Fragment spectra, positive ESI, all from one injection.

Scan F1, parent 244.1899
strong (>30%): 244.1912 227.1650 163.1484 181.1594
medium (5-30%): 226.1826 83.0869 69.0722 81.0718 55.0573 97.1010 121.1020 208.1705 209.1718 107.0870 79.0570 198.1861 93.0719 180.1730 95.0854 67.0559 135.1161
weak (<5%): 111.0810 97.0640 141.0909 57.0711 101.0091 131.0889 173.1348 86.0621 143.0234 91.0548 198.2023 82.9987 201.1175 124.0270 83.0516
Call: Ion formula C13H26NO3+; adduct and structure open. It comes off at 3.3 min.
Fragment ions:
- 57.0711 = C4H9+
- 83.0869 = C6H11+
- 91.0548 = C7H7+
- 95.0854 = C7H11+
- 97.0640 = C6H9O+
- 97.1010 = C7H13+
- 107.0870 = C8H11+
- 111.0810 = C7H11O+
- 121.1020 = C9H13+
- 135.1161 = C10H15+
- 141.0909 = C8H13O2+
- 163.1484 = C12H19+ (loss of CH7NO3)
- 181.1594 = C12H21O+ (loss of CH5NO2)
- 198.1861 = C12H24NO+ (loss of CH2O2)
- 208.1705 = C13H22NO+ (loss of 2 H2O)
- 227.1650 = C13H23O3+ (loss of NH3)
- 244.1912 = C13H26NO3+ (precursor)

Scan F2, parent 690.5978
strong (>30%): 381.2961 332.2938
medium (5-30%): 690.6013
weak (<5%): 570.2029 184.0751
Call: Ion formula C41H81NNaO5+; adduct and structure open. Another ion of the same compound would help confirm this. It comes off at 3.7 min.
Fragment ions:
- 381.2961 = C21H42NaO4+
- 690.6013 = C41H81NNaO5+ (precursor)

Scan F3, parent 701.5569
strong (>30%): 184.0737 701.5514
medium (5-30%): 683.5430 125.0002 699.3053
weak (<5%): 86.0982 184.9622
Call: Fragments are those of a sphingomyelin. Mass fits SM 34:2;O2, C39H77N2O6P, as [M+H]+. It comes off at 5.3 min.
Fragment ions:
- 125.0002 = C2H6O4P+
- 184.0737 = C5H15NO4P+

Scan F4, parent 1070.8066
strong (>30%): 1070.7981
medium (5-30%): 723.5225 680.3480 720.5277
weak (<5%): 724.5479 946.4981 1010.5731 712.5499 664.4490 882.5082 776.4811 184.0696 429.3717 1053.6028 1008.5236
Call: Unassigned. It comes off at 5.4 min.

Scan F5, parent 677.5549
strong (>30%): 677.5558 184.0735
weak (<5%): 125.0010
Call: Likely formula C37H77N2O6P ([M+H]+, ion C37H78N2O6P+). Likely class: Sphingolipids. It comes off at 5.5 min.
Fragment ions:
- 184.0735 = C5H15NO4P+
- 677.5558 = C37H78N2O6P+ (precursor)

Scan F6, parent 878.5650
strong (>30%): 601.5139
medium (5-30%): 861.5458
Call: Likely formula C45H81O13P ([M+NH4]+, ion C45H85NO13P+). Likely class: Glycerophospholipids. It comes off at 5.5 min.
Fragment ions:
- 861.5458 = C45H82O13P+ (loss of NH3)

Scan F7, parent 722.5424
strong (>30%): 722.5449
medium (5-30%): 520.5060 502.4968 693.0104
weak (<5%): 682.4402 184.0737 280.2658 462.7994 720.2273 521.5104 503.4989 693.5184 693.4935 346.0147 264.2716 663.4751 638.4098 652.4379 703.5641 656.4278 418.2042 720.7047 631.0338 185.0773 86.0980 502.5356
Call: Ion formula C40H78NNaO6P+; adduct and structure open. Another ion of the same compound would help confirm this. It comes off at 5.9 min.
Fragment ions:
- 280.2658 = C18H34NO+
- 663.4751 = C37H69NaO6P+ (loss of C3H9N)
- 693.5184 = C39H75NaO6P+ (loss of CH3N)
- 722.5449 = C40H78NNaO6P+ (precursor)

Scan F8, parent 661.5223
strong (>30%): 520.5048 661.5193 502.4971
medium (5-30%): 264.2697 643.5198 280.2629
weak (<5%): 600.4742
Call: Level 3: C36H73N2O6P | [M+H]+ | PE-Cer 34:1;O2 or isomer. Compound class: ceramide phosphoethanolamine. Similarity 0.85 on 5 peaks. It comes off at 6.0 min.
Fragment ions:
- 264.2697 = C18H34N+
- 280.2629 = C18H34NO+
- 502.4971 = C34H64NO+

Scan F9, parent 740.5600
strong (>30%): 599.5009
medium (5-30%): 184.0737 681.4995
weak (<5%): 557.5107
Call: Ion formula C42H79NO7P+; adduct and structure open. It comes off at 6.1 min.
Fragment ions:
- 184.0737 = C5H15NO4P+

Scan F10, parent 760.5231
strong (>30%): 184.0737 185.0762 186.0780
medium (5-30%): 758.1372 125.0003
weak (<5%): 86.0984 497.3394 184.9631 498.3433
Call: ether phosphatidylcholine; PC O-36:8; C44H74NO7P; [M+H]+. It comes off at 6.3 min.
Fragment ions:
- 125.0003 = C2H6O4P+
- 184.0737 = C5H15NO4P+

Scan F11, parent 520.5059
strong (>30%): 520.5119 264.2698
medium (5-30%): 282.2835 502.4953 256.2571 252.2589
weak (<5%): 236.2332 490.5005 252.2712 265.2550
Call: Ion formula C34H66NO2+; adduct and structure open. Likely class: Sphingolipids. It comes off at 6.9 min.
Fragment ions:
- 264.2698 = C18H34N+
- 490.5005 = C33H64NO+ (loss of CH2O)
- 502.4953 = C34H64NO+ (loss of H2O)
- 520.5119 = C34H66NO2+ (precursor)

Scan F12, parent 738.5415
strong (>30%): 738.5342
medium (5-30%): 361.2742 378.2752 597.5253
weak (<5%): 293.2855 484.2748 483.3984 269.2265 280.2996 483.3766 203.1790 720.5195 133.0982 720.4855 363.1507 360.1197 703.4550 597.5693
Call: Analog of PE O-36:5; mass difference +14.0157, +CH2. Formula C42H76NO7P, [M+H]+. The formula is firmer than the structure. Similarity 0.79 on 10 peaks. It comes off at 6.9 min.
Fragment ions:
- 203.1790 = C15H23+
- 269.2265 = C20H29+
- 280.2996 = C19H38N+
- 293.2855 = C20H37O+
- 361.2742 = C23H37O3+
- 378.2752 = C19H41NO4P+
- 597.5253 = C40H69O3+

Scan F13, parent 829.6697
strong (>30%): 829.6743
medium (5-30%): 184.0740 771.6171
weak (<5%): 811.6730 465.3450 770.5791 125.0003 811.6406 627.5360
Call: Likely formula C47H93N2O7P ([M+H]+, ion C47H94N2O7P+). It comes off at 7.0 min.
Fragment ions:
- 184.0740 = C5H15NO4P+
- 465.3450 = C23H50N2O5P+
- 811.6730 = C47H92N2O6P+ (loss of H2O)
- 829.6743 = C47H94N2O7P+ (precursor)

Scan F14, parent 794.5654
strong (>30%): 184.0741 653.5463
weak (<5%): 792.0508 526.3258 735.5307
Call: Ion formula C45H81NO8P+; adduct and structure open. Likely class: Glycerophospholipids. It comes off at 7.1 min.
Fragment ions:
- 184.0741 = C5H15NO4P+

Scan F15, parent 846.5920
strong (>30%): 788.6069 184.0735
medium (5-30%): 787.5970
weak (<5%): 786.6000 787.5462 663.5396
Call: Precursor ion composition C49H85NO8P+; no structure assigned. It comes off at 7.2 min.
Fragment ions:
- 184.0735 = C5H15NO4P+

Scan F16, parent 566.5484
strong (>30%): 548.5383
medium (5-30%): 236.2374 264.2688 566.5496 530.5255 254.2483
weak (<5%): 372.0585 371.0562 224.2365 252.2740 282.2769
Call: Likely formula C36H71NO3 ([M+H]+, ion C36H72NO3+). Likely class: Sphingolipids. It comes off at 7.6 min.
Fragment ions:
- 236.2374 = C16H30N+
- 254.2483 = C16H32NO+
- 264.2688 = C18H34N+
- 548.5383 = C36H70NO2+ (loss of H2O)
- 566.5496 = C36H72NO3+ (precursor)

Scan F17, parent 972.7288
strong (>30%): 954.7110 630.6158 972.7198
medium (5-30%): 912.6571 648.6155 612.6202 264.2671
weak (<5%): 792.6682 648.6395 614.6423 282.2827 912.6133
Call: Ion C54H102NO13+; neutral C54H101NO13, RDBE 5; structure open. It comes off at 7.7 min.
Fragment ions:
- 264.2671 = C18H34N+
- 630.6158 = C42H80NO2+

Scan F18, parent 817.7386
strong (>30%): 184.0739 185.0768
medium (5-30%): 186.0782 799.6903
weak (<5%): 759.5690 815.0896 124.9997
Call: No confident match or formula. It comes off at 8.3 min.

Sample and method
Sample origin: Homo sapiens
Method: positive mode QTOF
Clinical group: healthy control
Material: fasted plasma
Study: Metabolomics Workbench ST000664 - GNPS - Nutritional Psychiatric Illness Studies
